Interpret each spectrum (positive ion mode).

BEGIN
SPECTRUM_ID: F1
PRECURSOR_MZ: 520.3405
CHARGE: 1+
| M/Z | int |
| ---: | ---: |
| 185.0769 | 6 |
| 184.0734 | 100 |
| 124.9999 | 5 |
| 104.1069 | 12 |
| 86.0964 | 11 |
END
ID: Main product ions: 184.0734 C5H15NO4P+, 104.1069 C5H14NO+. Level 3: LPC 18:2 | C26H50NO7P | [M+H]+. RT = 5.1 min

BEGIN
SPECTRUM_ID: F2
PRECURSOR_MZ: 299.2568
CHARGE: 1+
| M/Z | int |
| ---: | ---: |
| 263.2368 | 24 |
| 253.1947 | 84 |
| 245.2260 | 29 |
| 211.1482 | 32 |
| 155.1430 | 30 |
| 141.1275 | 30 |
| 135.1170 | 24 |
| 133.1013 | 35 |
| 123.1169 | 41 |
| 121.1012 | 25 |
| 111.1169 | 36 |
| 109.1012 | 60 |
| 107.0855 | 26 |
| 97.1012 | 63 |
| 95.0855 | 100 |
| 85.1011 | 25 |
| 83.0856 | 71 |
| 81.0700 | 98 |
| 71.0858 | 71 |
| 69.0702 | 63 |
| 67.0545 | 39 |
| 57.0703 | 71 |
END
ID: Composition C18H35O3+; not identified further. Estimated probability 1.00. RT = 5.1 min.
Ranked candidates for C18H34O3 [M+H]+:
- FA 18:1+1O, CCCCCCCCC1OC1CCCCCCCC(=O)O 0.11
- 10-Oxooctadecanoic acid, CCCCCCCCC(=O)CCCCCCCCC(=O)O 0.04
- other 0.85

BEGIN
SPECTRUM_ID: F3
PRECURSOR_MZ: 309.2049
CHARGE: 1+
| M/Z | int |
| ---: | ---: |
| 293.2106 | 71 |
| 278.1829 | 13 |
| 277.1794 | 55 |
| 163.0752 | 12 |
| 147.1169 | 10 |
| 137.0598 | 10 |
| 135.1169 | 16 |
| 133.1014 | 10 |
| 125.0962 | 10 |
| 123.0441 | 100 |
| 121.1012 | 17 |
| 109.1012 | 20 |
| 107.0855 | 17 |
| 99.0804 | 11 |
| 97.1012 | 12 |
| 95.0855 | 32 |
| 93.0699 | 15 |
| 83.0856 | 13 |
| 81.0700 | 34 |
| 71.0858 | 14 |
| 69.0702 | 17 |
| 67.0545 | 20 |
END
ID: Fragment formulas: 277.1794 C17H25O3+, 123.0441 C7H7O2+, 81.0700 C6H9+. Composition C18H29O4+; not identified further. Estimated probability 0.99. RT = 5.1 min

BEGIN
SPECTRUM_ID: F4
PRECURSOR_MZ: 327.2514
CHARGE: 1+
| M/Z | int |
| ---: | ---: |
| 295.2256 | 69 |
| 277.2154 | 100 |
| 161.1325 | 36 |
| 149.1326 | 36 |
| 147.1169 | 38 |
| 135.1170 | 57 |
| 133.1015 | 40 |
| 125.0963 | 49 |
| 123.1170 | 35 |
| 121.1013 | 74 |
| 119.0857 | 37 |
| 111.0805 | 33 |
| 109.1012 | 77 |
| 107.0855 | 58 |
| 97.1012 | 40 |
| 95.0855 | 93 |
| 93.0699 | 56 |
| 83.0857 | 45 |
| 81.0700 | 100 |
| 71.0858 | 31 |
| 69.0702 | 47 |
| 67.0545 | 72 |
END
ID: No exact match. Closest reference: FA 18:1;O methyl ester ([M+H-H2O]+ 295.2632), shifted by +31.9898 (+O2). 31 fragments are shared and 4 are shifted. That gives C19H35O4+. Probably two more oxygens; the site is not known. The scaffold is a hypothesis. RT = 5.1 min

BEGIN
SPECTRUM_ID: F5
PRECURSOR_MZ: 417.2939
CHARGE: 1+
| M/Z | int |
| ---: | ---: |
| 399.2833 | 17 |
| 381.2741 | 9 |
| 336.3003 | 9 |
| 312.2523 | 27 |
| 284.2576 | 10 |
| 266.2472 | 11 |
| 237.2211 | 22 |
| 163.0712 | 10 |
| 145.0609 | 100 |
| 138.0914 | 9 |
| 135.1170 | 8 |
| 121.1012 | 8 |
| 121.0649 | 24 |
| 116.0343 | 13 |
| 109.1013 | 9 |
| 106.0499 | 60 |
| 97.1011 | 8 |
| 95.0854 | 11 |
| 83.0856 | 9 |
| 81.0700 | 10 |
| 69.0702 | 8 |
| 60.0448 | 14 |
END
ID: Fragments: 145.0609 C5H9N2O3+, 106.0499 C3H8NO3+. C21H41N2O6+; most likely C21H40N2O6 as [M+H]+. No structure assigned. Class: Carboxylic acids and derivatives. Estimated probability 1.00. RT = 5.1 min.
Ranked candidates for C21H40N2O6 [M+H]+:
- CCCCCCCCCCCCCC(O)CC(=O)NCC(=O)NC(CO)C(=O)O (in silico) 0.11
- CC(C)CCCCCCCCCCC(O)CC(=O)NCC(=O)NC(CO)C(=O)O (in silico) 0.05
- other 0.84

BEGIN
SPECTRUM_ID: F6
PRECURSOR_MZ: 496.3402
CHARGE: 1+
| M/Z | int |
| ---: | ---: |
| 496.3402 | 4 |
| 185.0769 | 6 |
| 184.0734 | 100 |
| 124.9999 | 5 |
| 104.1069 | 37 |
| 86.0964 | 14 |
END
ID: lysophosphatidylcholine; LPC 16:0; C24H50NO7P; [M+H]+. RT = 5.2 min

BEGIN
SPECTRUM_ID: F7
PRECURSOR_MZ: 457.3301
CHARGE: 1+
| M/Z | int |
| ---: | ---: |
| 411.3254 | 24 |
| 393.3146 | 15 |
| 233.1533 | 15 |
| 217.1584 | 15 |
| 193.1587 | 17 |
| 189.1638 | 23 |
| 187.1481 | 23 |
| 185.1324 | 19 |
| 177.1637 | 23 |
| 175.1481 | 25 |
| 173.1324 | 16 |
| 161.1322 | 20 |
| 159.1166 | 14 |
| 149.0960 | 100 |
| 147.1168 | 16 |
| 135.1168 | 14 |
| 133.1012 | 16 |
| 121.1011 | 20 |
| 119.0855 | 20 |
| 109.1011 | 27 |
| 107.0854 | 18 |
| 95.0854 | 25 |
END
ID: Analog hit: Betulonic acid | C=C(C)C1CCC2(C(=O)O)CCC3(C)C(CCC4C5(C)CCC(=O)C(C)(C)C5CCC43C)C12 | [M+H]+ | delta +1.9793 | +O -CH2. (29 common, 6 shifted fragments) Likely C29H44O4, observed as [M+H]+. The formula is firmer than the structure. RT = 5.2 min

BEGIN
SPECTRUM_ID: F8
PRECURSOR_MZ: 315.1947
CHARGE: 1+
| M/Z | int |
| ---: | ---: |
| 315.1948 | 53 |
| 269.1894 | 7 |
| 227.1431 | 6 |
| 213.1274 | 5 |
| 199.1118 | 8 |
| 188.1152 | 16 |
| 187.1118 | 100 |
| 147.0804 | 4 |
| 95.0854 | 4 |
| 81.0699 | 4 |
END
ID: Neutral losses: CH2O2 (formic acid (or H2O + CO)) to 269.1894, C4H8O2 (C4H8O2) to 227.1431. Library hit: 1,4a-dimethyl-9-oxo-7-propan-2-yl-3,4,10,10a-tetrahydro-2H-phenanthrene-1-carboxylic acid; C20H26O3; [M+H]+; CC(C)c1ccc2c(c1)C(=O)CC1C(C)(C(=O)O)CCCC21C. Belongs to Lipids and lipid-like molecules > Prenol lipids. RT = 5.2 min

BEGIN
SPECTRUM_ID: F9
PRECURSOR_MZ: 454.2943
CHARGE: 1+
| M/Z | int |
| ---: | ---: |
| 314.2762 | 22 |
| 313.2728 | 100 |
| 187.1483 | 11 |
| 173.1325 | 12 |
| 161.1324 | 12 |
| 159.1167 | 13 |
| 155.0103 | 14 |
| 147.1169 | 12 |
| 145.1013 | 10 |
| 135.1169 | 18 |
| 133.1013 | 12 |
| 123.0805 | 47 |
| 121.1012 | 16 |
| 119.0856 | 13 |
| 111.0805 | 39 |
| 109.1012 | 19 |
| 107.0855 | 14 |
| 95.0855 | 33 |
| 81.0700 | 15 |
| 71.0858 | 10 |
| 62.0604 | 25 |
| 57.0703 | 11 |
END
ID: Lipid: LPE 16:0 (C21H44NO7P, [M+H]+). RT = 5.2 min

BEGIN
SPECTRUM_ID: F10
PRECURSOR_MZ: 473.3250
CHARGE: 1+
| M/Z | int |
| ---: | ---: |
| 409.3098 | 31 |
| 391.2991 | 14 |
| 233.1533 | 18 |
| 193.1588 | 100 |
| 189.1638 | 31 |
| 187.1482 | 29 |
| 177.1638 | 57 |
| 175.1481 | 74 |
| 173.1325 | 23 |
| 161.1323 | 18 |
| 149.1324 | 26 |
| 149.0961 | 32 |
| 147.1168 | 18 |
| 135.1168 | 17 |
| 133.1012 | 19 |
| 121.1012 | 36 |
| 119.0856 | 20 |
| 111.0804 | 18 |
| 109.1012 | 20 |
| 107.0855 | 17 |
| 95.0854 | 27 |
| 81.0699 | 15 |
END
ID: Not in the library, but it fragments like a known compound (C=C(C)C1CCC2(C(=O)O)CCC3(C)C(CCC4C5(C)CCC(=O)C(C)(C)C5C(O)CC43C)C12) offset by +1.9793 = +O -CH2. (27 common, 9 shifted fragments) Likely C29H44O5, observed as [M+H]+. Treat the relationship as a lead only. RT = 5.2 min

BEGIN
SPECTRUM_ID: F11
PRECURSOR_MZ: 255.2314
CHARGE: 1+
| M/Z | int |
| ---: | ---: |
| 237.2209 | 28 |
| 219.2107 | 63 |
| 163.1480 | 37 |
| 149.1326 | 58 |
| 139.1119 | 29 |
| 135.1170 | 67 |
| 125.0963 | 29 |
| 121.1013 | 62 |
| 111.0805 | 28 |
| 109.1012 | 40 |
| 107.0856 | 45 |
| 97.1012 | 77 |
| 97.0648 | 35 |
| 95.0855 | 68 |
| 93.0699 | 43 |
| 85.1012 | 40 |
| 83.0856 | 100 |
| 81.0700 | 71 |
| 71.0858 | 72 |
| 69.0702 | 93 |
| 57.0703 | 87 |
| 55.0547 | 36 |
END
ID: Main product ions: 83.0856 C6H11+, 69.0702 C5H9+, 57.0703 C4H9+. Composition C16H31O2+; not identified further. Class: Fatty Acyls. Estimated probability 1.00. RT = 5.2 min

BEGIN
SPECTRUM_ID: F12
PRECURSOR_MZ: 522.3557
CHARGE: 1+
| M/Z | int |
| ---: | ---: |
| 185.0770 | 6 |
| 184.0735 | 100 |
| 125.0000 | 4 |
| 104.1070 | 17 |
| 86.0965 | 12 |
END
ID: LPC 18:1, C26H52NO7P, [M+H]+; lysophosphatidylcholine by its class-specific fragments. RT = 5.2 min

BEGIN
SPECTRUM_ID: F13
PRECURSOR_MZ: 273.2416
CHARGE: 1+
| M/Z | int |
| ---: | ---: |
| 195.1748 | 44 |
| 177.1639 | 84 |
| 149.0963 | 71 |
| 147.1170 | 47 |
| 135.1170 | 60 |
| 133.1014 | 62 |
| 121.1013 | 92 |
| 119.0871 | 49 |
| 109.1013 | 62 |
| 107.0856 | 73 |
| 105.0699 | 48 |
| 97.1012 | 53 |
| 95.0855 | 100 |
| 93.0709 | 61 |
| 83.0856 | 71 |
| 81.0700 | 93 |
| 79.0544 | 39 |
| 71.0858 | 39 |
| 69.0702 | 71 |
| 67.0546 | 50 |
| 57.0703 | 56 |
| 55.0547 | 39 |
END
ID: C16H33O3+; most likely C16H32O3 as [M+H]+. No structure assigned. Class: Fatty Acyls. Estimated probability 0.98. RT = 5.2 min

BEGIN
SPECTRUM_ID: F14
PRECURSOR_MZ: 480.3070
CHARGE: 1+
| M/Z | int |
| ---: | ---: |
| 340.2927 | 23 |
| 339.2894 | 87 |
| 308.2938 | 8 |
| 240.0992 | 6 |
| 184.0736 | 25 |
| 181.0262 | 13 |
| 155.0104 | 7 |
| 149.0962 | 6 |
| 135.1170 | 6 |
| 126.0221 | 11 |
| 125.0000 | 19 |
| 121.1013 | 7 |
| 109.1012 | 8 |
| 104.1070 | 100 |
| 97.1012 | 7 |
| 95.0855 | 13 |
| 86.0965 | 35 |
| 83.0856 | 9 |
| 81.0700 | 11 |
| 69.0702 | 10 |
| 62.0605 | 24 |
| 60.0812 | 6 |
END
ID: Composition C23H47NO7P+; not identified further. Class: Glycerophospholipids. Estimated probability 0.99. RT = 5.2 min

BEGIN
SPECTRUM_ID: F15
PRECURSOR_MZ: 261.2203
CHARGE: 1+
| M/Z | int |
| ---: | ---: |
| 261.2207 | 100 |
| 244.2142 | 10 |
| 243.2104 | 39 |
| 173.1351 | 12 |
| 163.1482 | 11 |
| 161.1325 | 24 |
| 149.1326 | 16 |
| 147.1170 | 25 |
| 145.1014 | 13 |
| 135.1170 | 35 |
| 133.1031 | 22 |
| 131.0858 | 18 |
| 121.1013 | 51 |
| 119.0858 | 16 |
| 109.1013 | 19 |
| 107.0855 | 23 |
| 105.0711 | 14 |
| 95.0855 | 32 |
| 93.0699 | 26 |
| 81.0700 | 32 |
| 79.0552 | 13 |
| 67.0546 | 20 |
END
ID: Composition C18H29O+; not identified further. Class: Fatty Acyls. Estimated probability 1.00. RT = 5.2 min

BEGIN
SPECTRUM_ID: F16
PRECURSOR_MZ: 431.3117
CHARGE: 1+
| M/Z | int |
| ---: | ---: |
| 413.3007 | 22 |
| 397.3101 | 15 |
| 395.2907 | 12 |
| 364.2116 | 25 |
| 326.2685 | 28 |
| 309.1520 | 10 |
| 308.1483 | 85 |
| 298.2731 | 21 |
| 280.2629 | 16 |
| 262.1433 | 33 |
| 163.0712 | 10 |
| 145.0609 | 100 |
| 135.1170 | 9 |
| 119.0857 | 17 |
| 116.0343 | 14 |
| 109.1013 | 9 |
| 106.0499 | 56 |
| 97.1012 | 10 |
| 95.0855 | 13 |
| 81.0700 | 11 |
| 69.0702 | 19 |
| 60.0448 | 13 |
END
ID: C22H43N2O6+; most likely C22H42N2O6 as [M+H]+. No structure assigned. Class: Carboxylic acids and derivatives. Estimated probability 0.99. RT = 5.3 min.
Ranked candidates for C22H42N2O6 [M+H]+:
- N-3-hydroxy-13-methyl-hexadecanoyl glycyl-serine, CC(C)CCCCCCCCCCCC(O)CC(=O)NCC(=O)NC(CO)C(=O)O 0.23
- CCCCCCCCCCCCCCC(O)CC(=O)NCC(=O)NC(CO)C(=O)O (in silico) 0.06
- CCCC(C)CCCCCCCCCC(O)CC(=O)NCC(=O)NC(CO)C(=O)O 0.03
- other 0.68

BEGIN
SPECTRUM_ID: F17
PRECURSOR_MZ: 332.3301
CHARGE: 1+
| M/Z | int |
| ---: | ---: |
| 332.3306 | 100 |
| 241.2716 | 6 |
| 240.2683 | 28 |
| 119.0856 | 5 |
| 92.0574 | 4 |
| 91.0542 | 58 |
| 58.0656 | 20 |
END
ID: [M]+ of C23H42N: Benzyl-dimethyl-tetradecylammonium, CCCCCCCCCCCCCC[N+](C)(C)Cc1ccccc1, or an isomer much like it. Class: Benzene and substituted derivatives. Estimated probability 0.96. RT = 5.3 min.
Ranked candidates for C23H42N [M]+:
- Benzyl-dimethyl-tetradecylammonium, CCCCCCCCCCCCCC[N+](C)(C)Cc1ccccc1 0.96
- other 0.04

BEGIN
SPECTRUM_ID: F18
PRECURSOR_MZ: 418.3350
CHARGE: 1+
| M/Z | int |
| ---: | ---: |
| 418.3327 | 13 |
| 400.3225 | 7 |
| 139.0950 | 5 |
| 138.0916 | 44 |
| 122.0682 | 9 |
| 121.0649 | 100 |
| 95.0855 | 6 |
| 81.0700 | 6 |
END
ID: C26H44NO3+; most likely C26H43NO3 as [M+H]+. No structure assigned. Class: Phenols. Estimated probability 0.94. RT = 5.3 min

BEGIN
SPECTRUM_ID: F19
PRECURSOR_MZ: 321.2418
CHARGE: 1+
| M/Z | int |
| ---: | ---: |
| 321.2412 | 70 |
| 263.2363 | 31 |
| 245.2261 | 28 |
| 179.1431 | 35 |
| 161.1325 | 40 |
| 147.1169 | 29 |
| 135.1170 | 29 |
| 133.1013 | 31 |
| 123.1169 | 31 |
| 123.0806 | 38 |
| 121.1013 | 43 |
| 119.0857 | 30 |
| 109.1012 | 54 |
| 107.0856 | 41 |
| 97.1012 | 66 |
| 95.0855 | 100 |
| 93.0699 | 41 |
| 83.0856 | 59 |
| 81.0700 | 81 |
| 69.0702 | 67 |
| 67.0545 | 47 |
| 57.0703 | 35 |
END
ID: Tentative composition C20H33O3+. Estimated probability 0.74. RT = 5.3 min

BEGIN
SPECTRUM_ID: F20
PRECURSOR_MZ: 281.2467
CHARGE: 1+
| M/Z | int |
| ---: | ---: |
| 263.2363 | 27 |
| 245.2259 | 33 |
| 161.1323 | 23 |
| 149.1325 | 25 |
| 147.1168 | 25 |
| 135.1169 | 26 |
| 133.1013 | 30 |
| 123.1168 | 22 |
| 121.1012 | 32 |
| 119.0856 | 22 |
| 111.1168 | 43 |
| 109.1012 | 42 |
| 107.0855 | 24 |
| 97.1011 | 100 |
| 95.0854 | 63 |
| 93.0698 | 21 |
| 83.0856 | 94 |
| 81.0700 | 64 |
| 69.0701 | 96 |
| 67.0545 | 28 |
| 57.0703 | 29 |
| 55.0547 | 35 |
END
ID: Composition C18H33O2+; not identified further. Class: Fatty Acyls. Estimated probability 1.00. RT = 5.3 min

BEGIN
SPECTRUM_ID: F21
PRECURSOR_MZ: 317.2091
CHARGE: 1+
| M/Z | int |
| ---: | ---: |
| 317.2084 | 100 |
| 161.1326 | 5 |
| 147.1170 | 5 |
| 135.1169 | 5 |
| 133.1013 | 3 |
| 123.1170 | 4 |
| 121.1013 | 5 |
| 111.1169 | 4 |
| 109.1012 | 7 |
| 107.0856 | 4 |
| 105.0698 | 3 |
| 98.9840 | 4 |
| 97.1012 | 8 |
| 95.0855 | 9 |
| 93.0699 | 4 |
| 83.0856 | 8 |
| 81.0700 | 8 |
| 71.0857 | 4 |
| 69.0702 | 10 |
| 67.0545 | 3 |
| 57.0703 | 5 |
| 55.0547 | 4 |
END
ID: Composition C18H30NaO3+; not identified further. This ion alone may not settle the call. Estimated probability 0.91. RT = 5.3 min

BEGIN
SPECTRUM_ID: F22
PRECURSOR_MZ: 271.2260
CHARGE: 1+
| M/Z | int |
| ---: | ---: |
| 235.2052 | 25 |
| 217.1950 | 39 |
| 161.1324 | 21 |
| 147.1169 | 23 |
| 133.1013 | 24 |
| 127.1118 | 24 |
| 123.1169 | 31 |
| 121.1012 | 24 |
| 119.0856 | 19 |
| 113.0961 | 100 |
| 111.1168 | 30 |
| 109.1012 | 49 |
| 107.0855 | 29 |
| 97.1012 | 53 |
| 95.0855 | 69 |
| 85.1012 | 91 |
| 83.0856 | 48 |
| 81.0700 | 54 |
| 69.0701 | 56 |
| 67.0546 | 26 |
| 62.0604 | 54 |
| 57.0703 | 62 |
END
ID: C16H31O3+; most likely C16H30O3 as [M+H]+. No structure assigned. Class: Fatty Acyls. Estimated probability 0.95. RT = 5.3 min.
Ranked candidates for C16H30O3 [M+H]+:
- 10-keto palmitic acid, CCCCCCC(=O)CCCCCCCCC(=O)O 0.30
- other 0.70

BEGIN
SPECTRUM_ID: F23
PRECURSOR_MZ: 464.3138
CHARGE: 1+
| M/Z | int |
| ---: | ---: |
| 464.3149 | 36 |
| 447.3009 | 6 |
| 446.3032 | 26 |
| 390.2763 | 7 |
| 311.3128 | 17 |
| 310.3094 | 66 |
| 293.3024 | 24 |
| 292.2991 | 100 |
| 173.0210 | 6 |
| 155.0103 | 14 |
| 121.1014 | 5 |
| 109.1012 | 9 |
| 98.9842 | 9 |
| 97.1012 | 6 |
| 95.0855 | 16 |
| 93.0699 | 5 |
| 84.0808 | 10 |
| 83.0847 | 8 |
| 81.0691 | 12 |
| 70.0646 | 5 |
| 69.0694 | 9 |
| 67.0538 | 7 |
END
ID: C23H47NO6P+; most likely C23H46NO6P as [M+H]+. No structure assigned. Class: Glycerophospholipids. Estimated probability 0.96. RT = 5.3 min.
Ranked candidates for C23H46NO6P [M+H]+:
- CCCCCC=CCC=CCCCCCCCCNCCOP(=O)(O)OCC(O)CO (in silico) 0.13
- other 0.87

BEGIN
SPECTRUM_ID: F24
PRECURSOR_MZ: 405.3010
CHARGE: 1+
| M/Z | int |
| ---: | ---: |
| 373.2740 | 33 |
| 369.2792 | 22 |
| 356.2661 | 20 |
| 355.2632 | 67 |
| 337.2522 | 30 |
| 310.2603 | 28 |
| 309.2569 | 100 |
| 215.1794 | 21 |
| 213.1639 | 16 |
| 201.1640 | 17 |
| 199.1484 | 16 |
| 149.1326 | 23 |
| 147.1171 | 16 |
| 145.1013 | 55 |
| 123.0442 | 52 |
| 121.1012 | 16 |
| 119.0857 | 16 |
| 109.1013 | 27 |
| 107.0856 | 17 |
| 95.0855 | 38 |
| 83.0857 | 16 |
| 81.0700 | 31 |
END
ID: Fragments: 355.2632 C24H35O2+, 309.2569 C23H33+. Formula C25H40O4, ion [M+H]+. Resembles methyl (3alpha)-3-hydroxy-12-oxocholan-24-oate (COC(=O)CCC(C)C1CCC2C3CCC4CC(O)CCC4(C)C3CC(=O)C12C) but not peak for peak; possibly an isomer. Compound class: Lipids and lipid-like molecules > Steroids and steroid derivatives. RT = 5.3 min

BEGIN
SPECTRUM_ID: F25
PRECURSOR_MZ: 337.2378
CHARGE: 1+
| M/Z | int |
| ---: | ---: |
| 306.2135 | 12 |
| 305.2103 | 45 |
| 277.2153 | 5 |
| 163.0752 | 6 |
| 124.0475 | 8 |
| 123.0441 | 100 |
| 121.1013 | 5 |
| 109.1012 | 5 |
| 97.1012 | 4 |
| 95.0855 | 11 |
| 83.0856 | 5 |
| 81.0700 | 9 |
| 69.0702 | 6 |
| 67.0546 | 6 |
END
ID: C20H33O4+; most likely C20H32O4 as [M+H]+. No structure assigned. Estimated probability 0.99. RT = 5.3 min.
Ranked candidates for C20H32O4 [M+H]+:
- COC(=O)CCCCCCCCCCCCc1cc(O)cc(O)c1 (in silico) 0.12
- other 0.88

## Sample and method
Sample origin: Mus musculus
Acquired on: Q-Exactive
Preparation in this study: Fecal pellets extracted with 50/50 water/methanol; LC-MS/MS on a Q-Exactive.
Material: feces
Treatment: room air control
Dose: 6 weeks
Cage: 8
Medium: high-fat diet
Extract: 50/50 water/methanol
Time: collection 1
Latitude and longitude as deposited: 32.84 N, 117.26 W
Genotype: LDLR knockout
Setting: On counter
Project: Mouse Fecal Metabolites
